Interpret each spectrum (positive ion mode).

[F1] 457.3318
[411.331, 1947]  [257.188, 7061]  [247.205, 1871] [C17H27O+]  [246.192, 1821]  [245.189, 10000] [C17H25O+]  [241.196, 2864] [C18H25+]  [229.195, 7520] [C17H25+]  [227.181, 2350]  [185.130, 1721]  [173.134, 2305] [C13H17+]
[161.132, 1733] [C12H17+]  [145.100, 1997] [C11H13+]  [121.101, 2111] [C9H13+]  [107.085, 1658] [C8H11+]
Call: Ion formula C29H45O4+; adduct and structure open. tR 7.2 min.

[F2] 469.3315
[273.222, 980] [C19H29O+]  [257.191, 1375] [C18H25O+]  [245.189, 1523] [C17H25O+]  [199.097, 741] [C10H15O4+]  [197.131, 702]  [186.084, 699]  [185.131, 840]  [185.081, 10000] [C9H13O4+]  [167.071, 929] [C9H11O3+]  [159.115, 660]
[139.076, 1825] [C8H11O2+]  [113.059, 1583] [C6H9O2+]  [111.082, 1249]  [109.100, 828]
Call: Ion formula C30H45O4+; adduct and structure open. tR 6.3 min.

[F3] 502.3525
[484.343, 1317] [C30H46NO4+ loss of H2O]  [466.331, 1069] [C30H44NO3+ loss of 2 H2O]  [456.346, 1824] [C29H46NO3+ loss of CH2O2]  [439.338, 2085]  [438.339, 4778] [C29H44NO2+ loss of CH2O2 + H2O]  [257.225, 1100]  [229.195, 1401] [C17H25+]  [224.165, 1946] [C13H22NO2+]  [215.179, 972] [C16H23+]  [196.097, 2115] [C10H14NO3+]
[187.149, 1713] [C14H19+]  [168.102, 10000] [C9H14NO2+]  [150.092, 1510] [C9H12NO+]  [142.086, 3354] [C7H12NO2+]
Call: Ion formula C30H48NO5+; adduct and structure open. tR 6.0 min.

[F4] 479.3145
[479.314, 10000] [C29H44NaO4+ precursor]  [245.193, 376]  [229.195, 1021] [C17H25+]  [213.162, 381]  [213.091, 371] [C14H13O2+]  [185.130, 401]  [109.099, 386]  [107.088, 391]
Call: Ion formula C29H44NaO4+; adduct and structure open. This ion alone may not settle the call. tR 7.2 min.

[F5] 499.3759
[496.342, 515]  [313.167, 738]  [311.154, 364]  [295.157, 1061]  [277.149, 817]  [265.175, 369]  [263.162, 331]  [262.186, 1569]  [261.183, 10000] [C15H26NaO2+]  [259.136, 331]
[240.163, 508]  [203.179, 357]  [163.148, 550] [C12H19+]  [147.117, 485] [C11H15+]
Call: Ion formula C30H52NaO4+; adduct and structure open. tR 5.7 min.

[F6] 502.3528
[484.341, 1287] [C30H46NO4+ loss of H2O]  [466.332, 1671] [C30H44NO3+ loss of 2 H2O]  [439.339, 2137]  [438.336, 6050] [C29H44NO2+ loss of CH2O2 + H2O]  [224.164, 1720] [C13H22NO2+]  [215.179, 1083] [C16H23+]  [196.097, 2209] [C10H14NO3+]  [187.148, 1979] [C14H19+]  [169.105, 1059]  [168.102, 10000] [C9H14NO2+]
[161.132, 1327] [C12H17+]  [151.075, 1238] [C9H11O2+]  [150.091, 1416] [C9H12NO+]  [142.086, 3247] [C7H12NO2+]
Call: Ion formula C30H48NO5+; adduct and structure open. tR 6.4 min.

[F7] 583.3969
[581.366, 1022]  [305.172, 886] [C16H26NaO4+]  [304.196, 1765]  [303.193, 10000] [C17H28NaO3+]  [244.175, 1278]  [243.172, 8018] [C15H24NaO+]  [221.190, 874] [C15H25O+]  [203.179, 2717] [C15H23+]  [163.148, 2693] [C12H19+]  [161.133, 1078] [C12H17+]
[147.117, 1963] [C11H15+]  [121.102, 493] [C9H13+]  [107.086, 697] [C8H11+]  [105.070, 761] [C8H9+]
Call: Ion formula C34H56NaO6+; adduct and structure open. tR 6.8 min.

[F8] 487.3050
[485.326, 5146]  [427.282, 3286]  [409.275, 2612] [C27H37O3+ loss of C2H6O3]  [314.255, 3096]  [313.252, 10000] [C22H33O+]  [311.235, 2590]  [257.191, 4563] [C18H25O+]  [245.191, 4812] [C17H25O+]  [243.175, 2603] [C17H23O+]  [227.179, 2725] [C17H23+]
[175.147, 3093]  [173.133, 2690] [C13H17+]  [147.117, 2483] [C11H15+]  [133.101, 2732] [C10H13+]
Call: Ion formula C29H43O6+; adduct and structure open. tR 6.1 min.

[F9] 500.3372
[484.340, 1482]  [482.326, 4282] [C30H44NO4+ loss of H2O]  [466.331, 1522]  [454.331, 2413] [C29H44NO3+ loss of CH2O2]  [438.336, 3892] [C29H44NO2+ loss of CH2O3]  [311.237, 1752] [C22H31O+]  [252.159, 2534] [C14H22NO3+]  [245.190, 1628] [C17H25O+]  [224.164, 1884] [C13H22NO2+]  [196.096, 2072] [C10H14NO3+]
[168.102, 10000] [C9H14NO2+]  [161.132, 1661] [C12H17+]  [151.076, 1396] [C9H11O2+]  [142.086, 3677] [C7H12NO2+]
Call: Ion formula C30H46NO5+; adduct and structure open. tR 6.4 min.

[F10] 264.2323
[205.196, 1102]  [149.133, 3374] [C11H17+]  [135.117, 784] [C10H15+]  [123.116, 528] [C9H15+]  [122.103, 743]  [121.101, 10000] [C9H13+]  [109.101, 1055] [C8H13+]  [107.086, 1562] [C8H11+]  [105.070, 614] [C8H9+]  [95.086, 751] [C7H11+]
[93.070, 3682] [C7H9+]  [91.054, 614] [C7H7+]  [81.070, 1759] [C6H9+]  [79.056, 317]
Call: Ion formula C17H30NO+; adduct and structure open. Likely class: Prenol lipids. tR 6.7 min.

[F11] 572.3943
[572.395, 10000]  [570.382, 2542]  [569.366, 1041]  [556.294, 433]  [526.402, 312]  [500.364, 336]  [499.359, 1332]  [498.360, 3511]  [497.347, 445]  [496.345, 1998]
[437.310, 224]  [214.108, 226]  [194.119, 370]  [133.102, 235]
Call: Not annotated. tR 6.3 min.

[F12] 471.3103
[273.220, 1041]  [245.192, 728]  [233.154, 844] [C15H21O2+]  [186.083, 1196]  [185.131, 730]  [185.080, 10000] [C9H13O4+]  [173.131, 766]  [167.069, 1273] [C9H11O3+]  [159.117, 1146] [C12H15+]  [159.066, 736] [C7H11O4+]
[139.075, 1015] [C8H11O2+]  [121.101, 1656] [C9H13+]  [113.059, 2671] [C6H9O2+]  [97.065, 1361] [C6H9O+]
Call: Ion formula C29H43O5+; adduct and structure open. tR 6.2 min.

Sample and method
Organism: Acinonyx jubatus
Acquired on: maXis
Study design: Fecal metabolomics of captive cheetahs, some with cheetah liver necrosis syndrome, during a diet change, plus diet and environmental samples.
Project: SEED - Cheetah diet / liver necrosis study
Keywords: cheetah, liver, diet, food, fecal
Accession: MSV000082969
